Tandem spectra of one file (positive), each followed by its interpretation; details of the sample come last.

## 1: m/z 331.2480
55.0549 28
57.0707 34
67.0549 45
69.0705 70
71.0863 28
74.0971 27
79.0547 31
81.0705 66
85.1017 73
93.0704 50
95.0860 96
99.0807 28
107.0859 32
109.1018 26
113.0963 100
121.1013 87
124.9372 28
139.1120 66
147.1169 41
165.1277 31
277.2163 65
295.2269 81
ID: C18H35O5+; most likely C18H34O5 as [M+H]+. No structure assigned. Estimated probability 0.94. Retention time: 8.4 min.
Fragment ions: 55.0549 C4H7+; 57.0707 C4H9+; 67.0549 C5H7+; 69.0705 C5H9+; 71.0863 C5H11+; 79.0547 C6H7+; 81.0705 C6H9+; 85.1017 C6H13+; 93.0704 C7H9+; 95.0860 C7H11+; 99.0807 C6H11O+; 107.0859 C8H11+; 109.1018 C8H13+; 113.0963 C7H13O+; 121.1013 C9H13+; 139.1120 C9H15O+ (loss of C9H20O4); 147.1169 C11H15+ (loss of C7H20O5); 165.1277 C11H17O+ (loss of C7H18O4); 277.2163 C18H29O2+ (loss of 3 H2O); 295.2269 C18H31O3+ (loss of 2 H2O)

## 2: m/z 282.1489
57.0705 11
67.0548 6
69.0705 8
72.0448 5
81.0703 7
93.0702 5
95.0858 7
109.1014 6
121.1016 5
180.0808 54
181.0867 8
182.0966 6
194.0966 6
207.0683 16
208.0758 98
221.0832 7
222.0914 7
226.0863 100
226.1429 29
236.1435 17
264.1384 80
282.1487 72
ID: The ion is C18H20NO2+. Estimated probability 0.99. Retention time: 8.4 min.
Fragment ions: 57.0705 C4H9+; 67.0548 C5H7+; 69.0705 C5H9+; 72.0448 C3H6NO+; 81.0703 C6H9+; 93.0702 C7H9+ (loss of C11H11NO2); 95.0858 C7H11+ (loss of C11H9NO2); 109.1014 C8H13+ (loss of C10H7NO2); 121.1016 C9H13+ (loss of C9H7NO2); 180.0808 C13H10N+ (loss of C5H10O2); 182.0966 C13H12N+ (loss of C5H8O2); 194.0966 C14H12N+ (loss of C4H8O2); 207.0683 C14H9NO+•; 208.0758 C14H10NO+ (loss of C4H10O); 222.0914 C15H12NO+ (loss of C3H8O); 226.0863 C14H12NO2+ (loss of C4H8); 236.1435 C17H18N+ (loss of CH2O2); 264.1384 C18H18NO+ (loss of H2O); 282.1487 C18H20NO2+ precursor

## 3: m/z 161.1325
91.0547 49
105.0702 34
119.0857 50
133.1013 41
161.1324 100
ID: The ion is C12H17+. Estimated probability 1.00. Retention time: 8.4 min.
Fragment ions: 91.0547 C7H7+ (loss of C5H10); 105.0702 C8H9+ (loss of C4H8); 119.0857 C9H11+ (loss of C3H6); 133.1013 C10H13+ (loss of C2H4); 161.1324 C12H17+ precursor

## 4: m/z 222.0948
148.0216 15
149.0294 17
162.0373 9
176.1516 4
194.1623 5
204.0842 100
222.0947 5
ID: C12H16NOS+; most likely C12H15NOS as [M+H]+. No structure assigned. Estimated probability 0.99. Retention time: 8.4 min.
Fragment ions: 148.0216 C8H6NS+ (loss of C4H10O); 149.0294 C8H7NS+•; 162.0373 C9H8NS+ (loss of C3H8O); 204.0842 C12H14NS+ (loss of H2O); 222.0947 C12H16NOS+ precursor

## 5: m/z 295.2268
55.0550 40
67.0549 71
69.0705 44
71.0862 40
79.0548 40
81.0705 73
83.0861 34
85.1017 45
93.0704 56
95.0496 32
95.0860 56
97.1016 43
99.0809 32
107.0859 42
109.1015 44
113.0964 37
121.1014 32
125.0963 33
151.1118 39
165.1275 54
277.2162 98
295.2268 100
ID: The ion is C18H31O3+. Estimated probability 1.00. Retention time: 8.4 min.
Fragment ions: 55.0550 C4H7+; 67.0549 C5H7+; 69.0705 C5H9+; 71.0862 C5H11+; 79.0548 C6H7+; 81.0705 C6H9+; 83.0861 C6H11+; 85.1017 C6H13+; 93.0704 C7H9+; 95.0496 C6H7O+; 95.0860 C7H11+; 97.1016 C7H13+ (loss of C11H18O3); 99.0809 C6H11O+ (loss of C12H20O2); 107.0859 C8H11+ (loss of C10H20O3); 109.1015 C8H13+ (loss of C10H18O3); 113.0964 C7H13O+ (loss of C11H18O2); 121.1014 C9H13+ (loss of C9H18O3); 125.0963 C8H13O+ (loss of C10H18O2); 151.1118 C10H15O+ (loss of C8H16O2); 165.1275 C11H17O+ (loss of C7H14O2); 277.2162 C18H29O2+ (loss of H2O); 295.2268 C18H31O3+ precursor

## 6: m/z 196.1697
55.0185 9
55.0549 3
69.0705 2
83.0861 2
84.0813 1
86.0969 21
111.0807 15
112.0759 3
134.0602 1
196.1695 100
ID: C12H22NO+; most likely C12H21NO as [M+H]+. No structure assigned. Estimated probability 0.95. Retention time: 8.4 min.
Fragment ions: 55.0185 C3H3O+ (loss of C9H19N); 55.0549 C4H7+ (loss of C8H15NO); 69.0705 C5H9+ (loss of C7H13NO); 83.0861 C6H11+ (loss of C6H11NO); 84.0813 C5H10N+ (loss of C7H12O); 86.0969 C5H12N+ (loss of C7H10O); 111.0807 C7H11O+ (loss of C5H11N); 112.0759 C6H10NO+ (loss of C6H12); 196.1695 C12H22NO+ precursor
Ranked candidates for C12H21NO [M+H]+: 1-piperidin-1-ylhept-2-en-1-one, CCCCC=CC(=O)N1CCCCC1, p=0.49; not listed, p=0.51

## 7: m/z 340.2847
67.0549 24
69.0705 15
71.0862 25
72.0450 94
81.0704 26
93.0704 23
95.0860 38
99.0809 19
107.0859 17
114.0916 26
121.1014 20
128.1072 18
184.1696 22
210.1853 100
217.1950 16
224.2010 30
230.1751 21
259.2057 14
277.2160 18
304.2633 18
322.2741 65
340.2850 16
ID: The ion is C20H38NO3+. Estimated probability 1.00. Retention time: 8.4 min.
Fragment ions: 67.0549 C5H7+; 69.0705 C5H9+; 71.0862 C5H11+; 72.0450 C3H6NO+; 81.0704 C6H9+; 93.0704 C7H9+; 95.0860 C7H11+; 99.0809 C6H11O+; 107.0859 C8H11+; 114.0916 C6H12NO+; 121.1014 C9H13+; 128.1072 C7H14NO+; 184.1696 C11H22NO+ (loss of C9H16O2); 210.1853 C13H24NO+ (loss of C7H14O2); 224.2010 C14H26NO+ (loss of C6H12O2); 230.1751 C12H24NO3+ (loss of C8H14); 259.2057 C18H27O+ (loss of C2H11NO2); 277.2160 C18H29O2+ (loss of C2H9NO); 322.2741 C20H36NO2+ (loss of H2O); 340.2850 C20H38NO3+ precursor

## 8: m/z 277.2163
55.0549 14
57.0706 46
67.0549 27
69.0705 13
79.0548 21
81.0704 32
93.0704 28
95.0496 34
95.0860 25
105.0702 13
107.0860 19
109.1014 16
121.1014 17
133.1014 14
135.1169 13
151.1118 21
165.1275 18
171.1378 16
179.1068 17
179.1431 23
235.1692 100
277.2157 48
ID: The ion is C18H29O2+. Estimated probability 1.00. Retention time: 8.5 min.
Fragment ions: 55.0549 C4H7+; 57.0706 C4H9+; 67.0549 C5H7+; 69.0705 C5H9+; 79.0548 C6H7+ (loss of C12H22O2); 81.0704 C6H9+ (loss of C12H20O2); 93.0704 C7H9+ (loss of C11H20O2); 95.0496 C6H7O+ (loss of C12H22O); 95.0860 C7H11+ (loss of C11H18O2); 105.0702 C8H9+ (loss of C10H20O2); 107.0860 C8H11+ (loss of C10H18O2); 109.1014 C8H13+ (loss of C10H16O2); 121.1014 C9H13+ (loss of C9H16O2); 133.1014 C10H13+ (loss of C8H16O2); 135.1169 C10H15+ (loss of C8H14O2); 151.1118 C10H15O+ (loss of C8H14O); 165.1275 C11H17O+ (loss of C7H12O); 171.1378 C10H19O2+ (loss of C8H10); 179.1068 C11H15O2+ (loss of C7H14); 179.1431 C12H19O+ (loss of C6H10O); 235.1692 C15H23O2+ (loss of C3H6); 277.2157 C18H29O2+ precursor

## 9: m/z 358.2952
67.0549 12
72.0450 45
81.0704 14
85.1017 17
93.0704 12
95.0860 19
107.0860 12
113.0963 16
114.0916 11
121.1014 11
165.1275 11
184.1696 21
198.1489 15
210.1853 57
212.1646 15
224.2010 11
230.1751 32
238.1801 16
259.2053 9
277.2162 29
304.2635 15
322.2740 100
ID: The ion is C20H40NO4+. Estimated probability 0.92. Retention time: 8.5 min.
Fragment ions: 67.0549 C5H7+; 72.0450 C3H6NO+; 81.0704 C6H9+; 85.1017 C6H13+; 93.0704 C7H9+; 95.0860 C7H11+; 107.0860 C8H11+; 113.0963 C7H13O+; 114.0916 C6H12NO+; 121.1014 C9H13+; 165.1275 C11H17O+ (loss of C9H23NO3); 184.1696 C11H22NO+ (loss of C9H18O3); 198.1489 C11H20NO2+ (loss of C9H20O2); 210.1853 C13H24NO+ (loss of C7H16O3); 212.1646 C12H22NO2+ (loss of C8H18O2); 224.2010 C14H26NO+ (loss of C6H14O3); 230.1751 C12H24NO3+ (loss of C8H16O); 277.2162 C18H29O2+ (loss of C2H11NO2); 304.2635 C20H34NO+ (loss of 3 H2O); 322.2740 C20H36NO2+ (loss of 2 H2O)

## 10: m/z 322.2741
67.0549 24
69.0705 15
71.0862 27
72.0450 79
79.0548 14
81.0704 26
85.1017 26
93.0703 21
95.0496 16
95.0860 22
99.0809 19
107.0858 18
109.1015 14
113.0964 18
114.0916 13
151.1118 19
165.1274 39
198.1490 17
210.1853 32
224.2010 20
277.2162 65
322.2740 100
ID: The ion is C20H36NO2+. Estimated probability 1.00. Retention time: 8.5 min.
Fragment ions: 67.0549 C5H7+; 69.0705 C5H9+; 71.0862 C5H11+; 72.0450 C3H6NO+; 79.0548 C6H7+; 81.0704 C6H9+; 85.1017 C6H13+; 93.0703 C7H9+; 95.0496 C6H7O+; 95.0860 C7H11+; 99.0809 C6H11O+; 107.0858 C8H11+; 109.1015 C8H13+; 113.0964 C7H13O+; 114.0916 C6H12NO+; 151.1118 C10H15O+ (loss of C10H21NO); 165.1274 C11H17O+ (loss of C9H19NO); 198.1490 C11H20NO2+ (loss of C9H16); 210.1853 C13H24NO+ (loss of C7H12O); 224.2010 C14H26NO+ (loss of C6H10O); 277.2162 C18H29O2+ (loss of C2H7N); 322.2740 C20H36NO2+ precursor

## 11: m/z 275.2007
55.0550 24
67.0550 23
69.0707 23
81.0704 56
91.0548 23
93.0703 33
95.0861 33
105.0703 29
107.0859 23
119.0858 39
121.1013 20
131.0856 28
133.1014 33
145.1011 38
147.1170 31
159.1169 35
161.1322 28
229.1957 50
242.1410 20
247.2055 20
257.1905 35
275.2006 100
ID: The ion is C18H27O2+. Estimated probability 1.00. Retention time: 8.5 min.
Fragment ions: 55.0550 C4H7+; 67.0550 C5H7+; 69.0707 C5H9+; 81.0704 C6H9+ (loss of C12H18O2); 91.0548 C7H7+ (loss of C11H20O2); 93.0703 C7H9+ (loss of C11H18O2); 95.0861 C7H11+ (loss of C11H16O2); 105.0703 C8H9+ (loss of C10H18O2); 107.0859 C8H11+ (loss of C10H16O2); 119.0858 C9H11+ (loss of C9H16O2); 121.1013 C9H13+ (loss of C9H14O2); 131.0856 C10H11+ (loss of C8H16O2); 133.1014 C10H13+ (loss of C8H14O2); 145.1011 C11H13+ (loss of C7H14O2); 147.1170 C11H15+ (loss of C7H12O2); 159.1169 C12H15+ (loss of C6H12O2); 161.1322 C12H17+ (loss of C6H10O2); 229.1957 C17H25+ (loss of CH2O2); 247.2055 C17H27O+ (loss of CO); 257.1905 C18H25O+ (loss of H2O); 275.2006 C18H27O2+ precursor

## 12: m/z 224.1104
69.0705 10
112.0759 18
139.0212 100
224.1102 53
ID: C12H18NOS+; most likely C12H17NOS as [M+H]+. No structure assigned. Estimated probability 0.98. Retention time: 8.5 min.
Fragment ions: 69.0705 C5H9+ (loss of C7H9NOS); 112.0759 C6H10NO+ (loss of C6H8S); 139.0212 C7H7OS+ (loss of C5H11N); 224.1102 C12H18NOS+ precursor
Ranked candidates for C12H17NOS [M+H]+: (4,5-dimethylthiophen-2-yl)-piperidin-1-ylmethanone, Cc1cc(C(=O)N2CCCCC2)sc1C, p=0.22; not listed, p=0.78

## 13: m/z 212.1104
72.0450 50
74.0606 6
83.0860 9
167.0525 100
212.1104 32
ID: C11H18NOS+; most likely C11H17NOS as [M+H]+. No structure assigned. Estimated probability 0.98. Retention time: 8.5 min.
Fragment ions: 72.0450 C3H6NO+ (loss of C8H12S); 74.0606 C3H8NO+ (loss of C8H10S); 83.0860 C6H11+ (loss of C5H7NOS); 167.0525 C9H11OS+ (loss of C2H7N); 212.1104 C11H18NOS+ precursor

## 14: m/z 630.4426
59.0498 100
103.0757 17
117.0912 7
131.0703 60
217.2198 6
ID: C30H64NO12+; most likely C30H60O12 as [M+NH4]+. No structure assigned. Estimated probability 0.94. Retention time: 8.5 min.
Fragment ions: 59.0498 C3H7O+; 103.0757 C5H11O2+; 117.0912 C6H13O2+; 131.0703 C6H11O3+
Ranked candidates for C30H60O12 [M+NH4]+: CC(O)COC(C)COC(C)COC(C)COC(C)COC(C)COC(C)COC(C)COC(C)COC(C)C(=O)O (in silico), p=0.11; CC(O)COC(C)COC(C)COC(C)COC(C)COC(C)COC(C)COC(C)COC(C)COCCC(=O)O, p=0.04; not listed, p=0.85

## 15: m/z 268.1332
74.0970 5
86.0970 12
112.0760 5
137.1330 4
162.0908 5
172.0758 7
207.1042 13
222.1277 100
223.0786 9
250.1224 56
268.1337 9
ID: C17H18NO2+; most likely C17H17NO2 as [M+H]+. No structure assigned. Class: Benzene and substituted derivatives. Estimated probability 0.97. Retention time: 8.5 min.
Fragment ions: 86.0970 C5H12N+ (loss of C12H6O2); 112.0760 C6H10NO+ (loss of C11H8O); 162.0908 C10H12NO+ (loss of C7H6O); 172.0758 C11H10NO+ (loss of C6H8O); 207.1042 C15H13N+•; 222.1277 C16H16N+ (loss of CH2O2); 250.1224 C17H16NO+ (loss of H2O); 268.1337 C17H18NO2+ precursor

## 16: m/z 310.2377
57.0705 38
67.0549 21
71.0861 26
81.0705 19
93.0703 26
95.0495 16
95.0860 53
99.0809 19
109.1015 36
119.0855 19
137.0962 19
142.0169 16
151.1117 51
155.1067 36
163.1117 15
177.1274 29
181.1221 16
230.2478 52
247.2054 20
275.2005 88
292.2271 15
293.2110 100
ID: The ion is C18H32NO3+. Estimated probability 1.00. Retention time: 8.6 min.
Fragment ions: 57.0705 C4H9+; 67.0549 C5H7+; 71.0861 C5H11+; 81.0705 C6H9+; 93.0703 C7H9+; 95.0495 C6H7O+; 95.0860 C7H11+; 99.0809 C6H11O+; 109.1015 C8H13+; 119.0855 C9H11+ (loss of C9H21NO3); 137.0962 C9H13O+ (loss of C9H19NO2); 151.1117 C10H15O+ (loss of C8H17NO2); 155.1067 C9H15O2+ (loss of C9H17NO); 163.1117 C11H15O+ (loss of C7H17NO2); 177.1274 C12H17O+ (loss of C6H15NO2); 181.1221 C11H17O2+ (loss of C7H15NO); 247.2054 C17H27O+ (loss of CH5NO2); 275.2005 C18H27O2+ (loss of H2O + NH3); 292.2271 C18H30NO2+ (loss of H2O); 293.2110 C18H29O3+ (loss of NH3)

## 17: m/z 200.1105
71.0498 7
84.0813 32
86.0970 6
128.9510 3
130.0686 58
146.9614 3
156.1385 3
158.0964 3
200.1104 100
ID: The ion is C10H18NOS+. Estimated probability 1.00. Retention time: 8.6 min.
Fragment ions: 71.0498 C4H7O+ (loss of C6H11NS); 84.0813 C5H10N+ (loss of C5H8OS); 86.0970 C5H12N+ (loss of C5H6OS); 130.0686 C6H12NS+ (loss of C4H6O); 156.1385 C9H18NO+ (loss of CS); 200.1104 C10H18NOS+ precursor

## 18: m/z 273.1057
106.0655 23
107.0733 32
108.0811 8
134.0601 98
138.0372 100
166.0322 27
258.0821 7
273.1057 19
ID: C15H17N2OS+; most likely C15H16N2OS as [M+H]+. No structure assigned. Class: Benzene and substituted derivatives. Estimated probability 0.98. Retention time: 8.6 min.
Fragment ions: 106.0655 C7H8N+ (loss of C8H9NOS); 107.0733 C7H9N+•; 108.0811 C7H10N+ (loss of C8H7NOS); 134.0601 C8H8NO+ (loss of C7H9NS); 138.0372 C7H8NS+ (loss of C8H9NO); 166.0322 C8H8NOS+ (loss of C7H9N); 273.1057 C15H17N2OS+ precursor

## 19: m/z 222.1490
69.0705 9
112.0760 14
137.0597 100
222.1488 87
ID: The ion is C13H20NO2+. Estimated probability 0.98. Retention time: 8.6 min.
Fragment ions: 69.0705 C5H9+ (loss of C8H11NO2); 112.0760 C6H10NO+ (loss of C7H10O); 137.0597 C8H9O2+ (loss of C5H11N); 222.1488 C13H20NO2+ precursor

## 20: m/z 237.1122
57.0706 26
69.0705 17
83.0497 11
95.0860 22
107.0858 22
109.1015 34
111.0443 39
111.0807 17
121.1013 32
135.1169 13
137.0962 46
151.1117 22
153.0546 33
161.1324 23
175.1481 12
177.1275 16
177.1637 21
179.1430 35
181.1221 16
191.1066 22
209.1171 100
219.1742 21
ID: The ion is C13H17O4+. Estimated probability 0.99. Retention time: 8.6 min.
Fragment ions: 57.0706 C4H9+ (loss of C9H8O4); 69.0705 C5H9+ (loss of C8H8O4); 83.0497 C5H7O+ (loss of C8H10O3); 95.0860 C7H11+ (loss of C6H6O4); 107.0858 C8H11+ (loss of C5H6O4); 109.1015 C8H13+ (loss of C5H4O4); 111.0443 C6H7O2+ (loss of C7H10O2); 111.0807 C7H11O+ (loss of C6H6O3); 121.1013 C9H13+ (loss of C4H4O4); 135.1169 C10H15+ (loss of C3H2O4); 137.0962 C9H13O+ (loss of C4H4O3); 151.1117 C10H15O+ (loss of C3H2O3); 153.0546 C8H9O3+ (loss of C5H8O); 181.1221 C11H17O2+ (loss of C2O2); 191.1066 C12H15O2+ (loss of CH2O2); 209.1171 C12H17O3+ (loss of CO)
Ranked candidates for C13H16O4 [M+H]+: CC1(C)CC(=O)C2=C(C1)OC1OC(=O)CC21C, p=0.11; CC1(C)CC(=O)C2=C(C1)OC1(CCC(=O)O1)C2, p=0.06; not listed, p=0.83

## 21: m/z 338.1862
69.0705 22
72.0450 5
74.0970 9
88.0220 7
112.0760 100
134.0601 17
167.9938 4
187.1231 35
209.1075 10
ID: C20H24N3O2+; most likely C20H23N3O2 as [M+H]+. No structure assigned. Estimated probability 0.98. Retention time: 8.6 min.
Fragment ions: 69.0705 C5H9+; 72.0450 C3H6NO+; 74.0970 C4H12N+; 112.0760 C6H10NO+; 134.0601 C8H8NO+; 187.1231 C12H15N2+ (loss of C8H9NO2); 209.1075 C14H13N2+ (loss of C6H11NO2)

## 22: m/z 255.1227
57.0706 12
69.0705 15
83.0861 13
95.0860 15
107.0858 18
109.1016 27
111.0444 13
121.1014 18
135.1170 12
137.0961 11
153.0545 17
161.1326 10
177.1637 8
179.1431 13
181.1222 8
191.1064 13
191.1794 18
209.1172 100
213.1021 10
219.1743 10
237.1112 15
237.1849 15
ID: C13H19O5+; most likely C13H18O5 as [M+H]+. No structure assigned. Estimated probability 0.97. Retention time: 8.6 min.
Fragment ions: 57.0706 C4H9+ (loss of C9H10O5); 69.0705 C5H9+ (loss of C8H10O5); 83.0861 C6H11+ (loss of C7H8O5); 95.0860 C7H11+ (loss of C6H8O5); 107.0858 C8H11+ (loss of C5H8O5); 109.1016 C8H13+ (loss of C5H6O5); 111.0444 C6H7O2+ (loss of C7H12O3); 121.1014 C9H13+ (loss of C4H6O5); 135.1170 C10H15+ (loss of C3H4O5); 137.0961 C9H13O+ (loss of C4H6O4); 153.0545 C8H9O3+ (loss of C5H10O2); 181.1222 C11H17O2+ (loss of C2H2O3); 191.1064 C12H15O2+ (loss of CH2O2 + H2O); 209.1172 C12H17O3+ (loss of CH2O2)

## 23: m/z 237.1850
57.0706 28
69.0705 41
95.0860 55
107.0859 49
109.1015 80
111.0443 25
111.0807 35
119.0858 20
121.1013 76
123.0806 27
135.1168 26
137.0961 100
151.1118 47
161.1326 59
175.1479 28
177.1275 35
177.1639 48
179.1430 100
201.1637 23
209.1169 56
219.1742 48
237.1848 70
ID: The ion is C15H25O2+. Estimated probability 1.00. Retention time: 8.6 min.
Fragment ions: 57.0706 C4H9+ (loss of C11H16O2); 69.0705 C5H9+ (loss of C10H16O2); 95.0860 C7H11+ (loss of C8H14O2); 107.0859 C8H11+ (loss of C7H14O2); 109.1015 C8H13+ (loss of C7H12O2); 111.0443 C6H7O2+ (loss of C9H18); 111.0807 C7H11O+ (loss of C8H14O); 119.0858 C9H11+ (loss of C6H14O2); 121.1013 C9H13+ (loss of C6H12O2); 123.0806 C8H11O+ (loss of C7H14O); 135.1168 C10H15+ (loss of C5H10O2); 137.0961 C9H13O+ (loss of C6H12O); 151.1118 C10H15O+ (loss of C5H10O); 161.1326 C12H17+ (loss of C3H8O2); 175.1479 C13H19+ (loss of C2H6O2); 177.1275 C12H17O+ (loss of C3H8O); 177.1639 C13H21+ (loss of C2H4O2); 179.1430 C12H19O+ (loss of C3H6O); 201.1637 C15H21+ (loss of 2 H2O); 219.1742 C15H23O+ (loss of H2O); 237.1848 C15H25O2+ precursor

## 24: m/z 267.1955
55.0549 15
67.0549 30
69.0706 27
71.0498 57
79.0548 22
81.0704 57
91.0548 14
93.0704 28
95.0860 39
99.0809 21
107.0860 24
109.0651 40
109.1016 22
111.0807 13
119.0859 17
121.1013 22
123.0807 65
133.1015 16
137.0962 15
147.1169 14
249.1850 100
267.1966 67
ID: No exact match. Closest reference: FA 18:2;O3 ([M+H-2H2O]+ 293.2111), shifted by -26.0157 (-C2H2). (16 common, 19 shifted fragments) Ion formula C16H27O3+. The scaffold is a hypothesis. Retention time: 8.6 min.
Fragment ions: 55.0549 C4H7+; 67.0549 C5H7+; 69.0706 C5H9+ (loss of C11H18O3); 71.0498 C4H7O+ (loss of C12H20O2); 79.0548 C6H7+ (loss of C10H20O3); 81.0704 C6H9+ (loss of C10H18O3); 91.0548 C7H7+ (loss of C9H20O3); 93.0704 C7H9+ (loss of C9H18O3); 95.0860 C7H11+ (loss of C9H16O3); 99.0809 C6H11O+ (loss of C10H16O2); 107.0860 C8H11+ (loss of C8H16O3); 109.0651 C7H9O+ (loss of C9H18O2); 109.1016 C8H13+ (loss of C8H14O3); 111.0807 C7H11O+ (loss of C9H16O2); 119.0859 C9H11+ (loss of C7H16O3); 121.1013 C9H13+ (loss of C7H14O3); 123.0807 C8H11O+ (loss of C8H16O2); 133.1015 C10H13+ (loss of C6H14O3); 137.0962 C9H13O+ (loss of C7H14O2); 147.1169 C11H15+ (loss of C5H12O3); 249.1850 C16H25O2+ (loss of H2O); 267.1966 C16H27O3+ precursor

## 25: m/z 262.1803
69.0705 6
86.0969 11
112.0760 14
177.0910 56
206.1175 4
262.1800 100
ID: The ion is C16H24NO2+. Class: Piperidines. Estimated probability 1.00. Retention time: 8.7 min.
Fragment ions: 69.0705 C5H9+ (loss of C11H15NO2); 86.0969 C5H12N+ (loss of C11H12O2); 112.0760 C6H10NO+ (loss of C10H14O); 177.0910 C11H13O2+ (loss of C5H11N); 206.1175 C12H16NO2+ (loss of C4H8); 262.1800 C16H24NO2+ precursor

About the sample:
MS platform: Q Exactive HF
Preparation in this study: Culture supernatant extracted by solid phase extraction (PPL); untargeted LC-MS/MS on Q Exactive HF.
Material: culture supernatant
Extract: solid phase extraction (PPL)
Study: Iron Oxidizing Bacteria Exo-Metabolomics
